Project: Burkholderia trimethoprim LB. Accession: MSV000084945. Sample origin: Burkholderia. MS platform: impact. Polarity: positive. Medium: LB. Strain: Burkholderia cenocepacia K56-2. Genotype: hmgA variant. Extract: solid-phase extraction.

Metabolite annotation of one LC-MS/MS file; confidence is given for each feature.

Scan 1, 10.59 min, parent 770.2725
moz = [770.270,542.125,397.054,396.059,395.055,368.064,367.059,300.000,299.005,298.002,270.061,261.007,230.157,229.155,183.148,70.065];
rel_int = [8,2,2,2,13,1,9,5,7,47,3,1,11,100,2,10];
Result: No confident match or formula.

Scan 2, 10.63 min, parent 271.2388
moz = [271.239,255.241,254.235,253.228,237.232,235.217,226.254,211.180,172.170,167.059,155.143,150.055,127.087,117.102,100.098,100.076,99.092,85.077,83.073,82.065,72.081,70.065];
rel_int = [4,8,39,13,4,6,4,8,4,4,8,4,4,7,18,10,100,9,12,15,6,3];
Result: Ion C15H31N2O2+, likely [M+H]+ of C15H30N2O2; structure open.
Annotated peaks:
- 72.081 C4H10N+ loss of C11H21NO2
- 82.065 C5H8N+ loss of C10H23NO2
- 85.077 C4H9N2+ loss of C11H22O2
- 99.092 C5H11N2+ loss of C10H20O2
- 100.076 C5H10NO+ loss of C10H21NO
- 117.102 C5H13N2O+ loss of C10H18O
- 155.143 C10H19O+ loss of C5H12N2O
- 172.170 C10H22NO+ loss of C5H9NO
- 211.180 C12H23N2O+ loss of C3H8O
- 235.217 C15H27N2+ loss of 2 H2O
- 253.228 C15H29N2O+ loss of H2O
- 271.239 C15H31N2O2+ (precursor)

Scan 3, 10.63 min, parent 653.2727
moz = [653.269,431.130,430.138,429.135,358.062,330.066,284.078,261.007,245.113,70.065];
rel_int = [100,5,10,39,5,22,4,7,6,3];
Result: Not annotated.

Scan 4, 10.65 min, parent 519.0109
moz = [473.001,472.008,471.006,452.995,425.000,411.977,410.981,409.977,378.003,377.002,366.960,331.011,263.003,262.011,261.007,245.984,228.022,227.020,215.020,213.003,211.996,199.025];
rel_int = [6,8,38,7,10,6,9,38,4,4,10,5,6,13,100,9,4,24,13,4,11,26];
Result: No confident match or formula.

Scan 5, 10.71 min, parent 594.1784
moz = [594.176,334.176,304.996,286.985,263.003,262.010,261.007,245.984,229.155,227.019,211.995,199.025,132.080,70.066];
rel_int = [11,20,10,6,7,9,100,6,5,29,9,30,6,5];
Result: Unknown.

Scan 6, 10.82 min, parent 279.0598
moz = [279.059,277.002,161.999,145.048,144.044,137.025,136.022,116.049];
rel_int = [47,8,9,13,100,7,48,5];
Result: Ion C16H11N2OS+, likely [M+H]+ of C16H10N2OS; structure open.
Annotated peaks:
- 116.049 C8H6N+ loss of C8H5NOS
- 136.022 C7H6NS+ loss of C9H5NO
- 144.044 C9H6NO+ loss of C7H5NS
- 279.059 C16H11N2OS+ (precursor)
Ranked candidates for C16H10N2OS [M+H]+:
- O=C(c1nc2ccccc2s1)c1c[nH]c2ccccc12 (in silico) 0.21
- other 0.79

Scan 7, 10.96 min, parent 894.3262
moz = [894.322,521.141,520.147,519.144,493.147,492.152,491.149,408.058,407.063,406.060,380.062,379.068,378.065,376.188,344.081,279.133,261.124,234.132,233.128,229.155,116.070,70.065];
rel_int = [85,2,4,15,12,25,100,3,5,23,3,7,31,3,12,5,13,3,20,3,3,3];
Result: No annotation.

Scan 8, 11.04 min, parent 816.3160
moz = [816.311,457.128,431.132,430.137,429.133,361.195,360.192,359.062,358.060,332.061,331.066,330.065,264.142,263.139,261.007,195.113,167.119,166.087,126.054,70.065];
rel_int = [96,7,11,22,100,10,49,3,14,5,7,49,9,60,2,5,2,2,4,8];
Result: No confident match or formula.
